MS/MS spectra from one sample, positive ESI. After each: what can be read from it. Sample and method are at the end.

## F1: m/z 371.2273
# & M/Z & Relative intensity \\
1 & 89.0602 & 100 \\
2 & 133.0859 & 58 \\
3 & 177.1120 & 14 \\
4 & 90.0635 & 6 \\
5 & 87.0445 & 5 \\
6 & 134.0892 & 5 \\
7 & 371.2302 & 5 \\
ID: The ion is C16H35O9+. Class: Organooxygen compounds. Observed at 2.0 min.
Annotated peaks: 87.0445 C4H7O2+; 89.0602 C4H9O2+; 133.0859 C6H13O3+; 177.1120 C8H17O4+; 371.2302 precursor

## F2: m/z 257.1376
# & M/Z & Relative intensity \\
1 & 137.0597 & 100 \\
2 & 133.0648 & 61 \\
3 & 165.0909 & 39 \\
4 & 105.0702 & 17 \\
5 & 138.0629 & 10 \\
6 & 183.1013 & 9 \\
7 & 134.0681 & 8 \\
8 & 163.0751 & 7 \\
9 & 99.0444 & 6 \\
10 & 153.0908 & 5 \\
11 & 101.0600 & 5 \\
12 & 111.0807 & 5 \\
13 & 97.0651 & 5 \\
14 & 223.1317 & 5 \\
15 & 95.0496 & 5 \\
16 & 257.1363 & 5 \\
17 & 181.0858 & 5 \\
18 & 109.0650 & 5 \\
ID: C13H21O5+; most likely C13H20O5 as [M+H]+. No structure assigned. Observed at 2.0 min.
Annotated peaks: 95.0496 C6H7O+; 97.0651 C6H9O+; 99.0444 C5H7O2+; 101.0600 C5H9O2+; 105.0702 C8H9+; 109.0650 C7H9O+; 111.0807 C7H11O+; 133.0648 C9H9O+; 137.0597 C8H9O2+; 153.0908 C9H13O2+; 163.0751 C10H11O2+; 165.0909 C10H13O2+; 181.0858 C10H13O3+; 183.1013 C10H15O3+; 257.1363 precursor
Structure candidates for C13H20O5 [M+H]+, most likely first: 2-[4-(3-Hydroxypropyl)-2-methoxyphenoxy]-1,3-propanediol, COc1cc(CCCO)ccc1OC(CO)CO 18%; not listed 82%

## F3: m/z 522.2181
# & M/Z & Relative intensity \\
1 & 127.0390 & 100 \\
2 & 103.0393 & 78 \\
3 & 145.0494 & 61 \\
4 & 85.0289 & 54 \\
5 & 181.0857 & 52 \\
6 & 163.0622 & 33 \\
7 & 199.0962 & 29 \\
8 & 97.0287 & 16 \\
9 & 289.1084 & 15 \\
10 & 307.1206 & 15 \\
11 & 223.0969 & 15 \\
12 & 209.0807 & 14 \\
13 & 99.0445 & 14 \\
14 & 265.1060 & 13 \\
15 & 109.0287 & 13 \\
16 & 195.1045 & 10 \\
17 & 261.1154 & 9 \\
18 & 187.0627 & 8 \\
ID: The ion is C22H36NO13+. Observed at 2.0 min.
Annotated peaks: 85.0289 C4H5O2+; 97.0287 C5H5O2+; 99.0445 C5H7O2+; 103.0393 C4H7O3+; 109.0287 C6H5O2+; 127.0390 C6H7O3+; 145.0494 C6H9O4+; 163.0622 C9H9NO2+•; 181.0857 C10H13O3+; 199.0962 C10H15O4+; 209.0807 C11H13O4+; 223.0969 C12H15O4+

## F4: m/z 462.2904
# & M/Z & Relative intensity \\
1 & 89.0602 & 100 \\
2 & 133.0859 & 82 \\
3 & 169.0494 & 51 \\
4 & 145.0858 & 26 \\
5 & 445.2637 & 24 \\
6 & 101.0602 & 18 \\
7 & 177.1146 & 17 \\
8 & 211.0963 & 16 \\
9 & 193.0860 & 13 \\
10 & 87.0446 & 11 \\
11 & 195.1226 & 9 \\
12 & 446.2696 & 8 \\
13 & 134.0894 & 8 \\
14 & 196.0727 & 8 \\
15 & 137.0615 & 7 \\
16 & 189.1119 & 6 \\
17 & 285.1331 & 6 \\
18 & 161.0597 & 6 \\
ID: C19H44NO11+; most likely C19H40O11 as [M+NH4]+. No structure assigned. Class: Glycerolipids. Observed at 2.1 min.
Annotated peaks: 87.0446 C4H7O2+; 89.0602 C4H9O2+; 101.0602 C5H9O2+; 133.0859 C6H13O3+; 145.0858 C7H13O3+; 161.0597 C10H9O2+; 169.0494 C8H9O4+; 177.1146 C11H15NO+•; 189.1119 C9H17O4+; 193.0860 C11H13O3+; 195.1226 C8H19O5+; 211.0963 C11H15O4+; 445.2637 C19H41O11+

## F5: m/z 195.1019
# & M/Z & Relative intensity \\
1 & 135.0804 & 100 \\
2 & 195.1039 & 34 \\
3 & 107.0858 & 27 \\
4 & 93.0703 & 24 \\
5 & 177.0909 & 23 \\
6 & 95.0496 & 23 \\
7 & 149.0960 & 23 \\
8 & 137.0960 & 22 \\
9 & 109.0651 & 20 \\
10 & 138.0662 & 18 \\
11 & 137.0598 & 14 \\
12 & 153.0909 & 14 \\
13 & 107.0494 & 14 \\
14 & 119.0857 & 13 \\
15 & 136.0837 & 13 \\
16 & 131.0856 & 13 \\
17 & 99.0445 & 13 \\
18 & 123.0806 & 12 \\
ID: The ion is C11H15O3+. Observed at 2.1 min.
Annotated peaks: 93.0703 C7H9+; 95.0496 C6H7O+; 99.0445 C5H7O2+; 107.0494 C7H7O+; 107.0858 C8H11+; 109.0651 C7H9O+; 119.0857 C9H11+; 123.0806 C8H11O+; 131.0856 C10H11+; 135.0804 C9H11O+; 137.0598 C8H9O2+; 137.0960 C9H13O+; 149.0960 C10H13O+; 153.0909 C9H13O2+; 177.0909 C11H13O2+; 195.1039 precursor

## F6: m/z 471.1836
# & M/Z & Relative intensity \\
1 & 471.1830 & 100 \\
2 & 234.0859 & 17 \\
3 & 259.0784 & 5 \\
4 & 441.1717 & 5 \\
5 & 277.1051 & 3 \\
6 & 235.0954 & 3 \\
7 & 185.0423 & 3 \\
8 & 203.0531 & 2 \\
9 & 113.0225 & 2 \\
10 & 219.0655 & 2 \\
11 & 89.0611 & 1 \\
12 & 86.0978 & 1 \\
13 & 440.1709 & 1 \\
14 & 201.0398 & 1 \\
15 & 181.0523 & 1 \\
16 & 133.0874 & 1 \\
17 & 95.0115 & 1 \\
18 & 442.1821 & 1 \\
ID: C20H32NaO11+; most likely C20H32O11 as [M+Na]+. No structure assigned. Class: Benzene and substituted derivatives. Observed at 2.1 min.
Annotated peaks: 113.0225 C5H5O3+; 185.0423 C6H10NaO5+; 201.0398 C8H9O6+; 203.0531 C6H12NaO6+; 219.0655 C12H11O4+; 234.0859 C11H15NaO4+•; 259.0784 C9H16NaO7+; 277.1051 C13H18NaO5+; 471.1830 precursor
Structure candidates for C20H32O11 [M+Na]+, most likely first: COc1cc(CCCO)cc(OC)c1OC(CO)COC1OC(CO)C(O)C(O)C1O (in silico) 19%; COc1cc(OC(CO)COC2OC(CO)C(O)C(O)C2O)c(OC)cc1CCCO 13%; not listed 68%

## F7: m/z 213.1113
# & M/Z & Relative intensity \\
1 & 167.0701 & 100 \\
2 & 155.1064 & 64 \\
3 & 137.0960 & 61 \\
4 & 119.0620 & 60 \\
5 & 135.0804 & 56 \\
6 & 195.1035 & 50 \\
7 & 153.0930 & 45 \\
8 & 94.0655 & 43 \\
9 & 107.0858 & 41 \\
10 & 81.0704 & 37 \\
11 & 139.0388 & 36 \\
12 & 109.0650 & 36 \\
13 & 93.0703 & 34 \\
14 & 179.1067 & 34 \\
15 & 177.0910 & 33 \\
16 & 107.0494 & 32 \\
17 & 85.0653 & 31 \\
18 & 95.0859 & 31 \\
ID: C11H17O4+; most likely C11H16O4 as [M+H]+. No structure assigned. Observed at 2.1 min.
Annotated peaks: 81.0704 C6H9+; 85.0653 C5H9O+; 93.0703 C7H9+; 95.0859 C7H11+; 107.0494 C7H7O+; 107.0858 C8H11+; 109.0650 C7H9O+; 135.0804 C9H11O+; 137.0960 C9H13O+; 139.0388 C7H7O3+; 155.1064 C9H15O2+; 167.0701 C9H11O3+; 177.0910 C11H13O2+

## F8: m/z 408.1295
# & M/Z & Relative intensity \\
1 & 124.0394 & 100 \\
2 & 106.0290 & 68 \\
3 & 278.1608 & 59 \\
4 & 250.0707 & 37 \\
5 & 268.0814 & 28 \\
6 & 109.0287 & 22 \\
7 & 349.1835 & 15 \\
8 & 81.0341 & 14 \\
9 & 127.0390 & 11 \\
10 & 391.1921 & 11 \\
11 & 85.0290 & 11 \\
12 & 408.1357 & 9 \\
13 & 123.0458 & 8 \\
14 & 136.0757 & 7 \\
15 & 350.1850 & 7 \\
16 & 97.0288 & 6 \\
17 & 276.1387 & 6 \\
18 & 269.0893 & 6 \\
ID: C19H22NO9+; most likely C19H21NO9 as [M+H]+. No structure assigned. Class: Organooxygen compounds. Observed at 2.1 min.
Annotated peaks: 81.0341 C5H5O+; 85.0290 C4H5O2+; 97.0288 C5H5O2+; 106.0290 C6H4NO+; 109.0287 C6H5O2+; 124.0394 C6H6NO2+; 127.0390 C6H7O3+; 136.0757 C8H10NO+; 250.0707 C12H12NO5+; 268.0814 C12H14NO6+
Structure candidates for C19H21NO9 [M+H]+, most likely first: COc1cc(O)ccc1OC1OC(COC(=O)c2cccnc2)C(O)C(O)C1O (in silico) 7%; COc1cc(OC2OC(COC(=O)c3cccnc3)C(O)C(O)C2O)ccc1O (in silico) 3%; not listed 90%

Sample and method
Listed for the study as a whole: Homo sapiens, environmental samples
MS platform: Orbitrap (Q-Exactive)
Preparation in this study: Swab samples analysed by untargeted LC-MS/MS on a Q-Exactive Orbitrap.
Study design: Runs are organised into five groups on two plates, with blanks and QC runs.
Material: swab
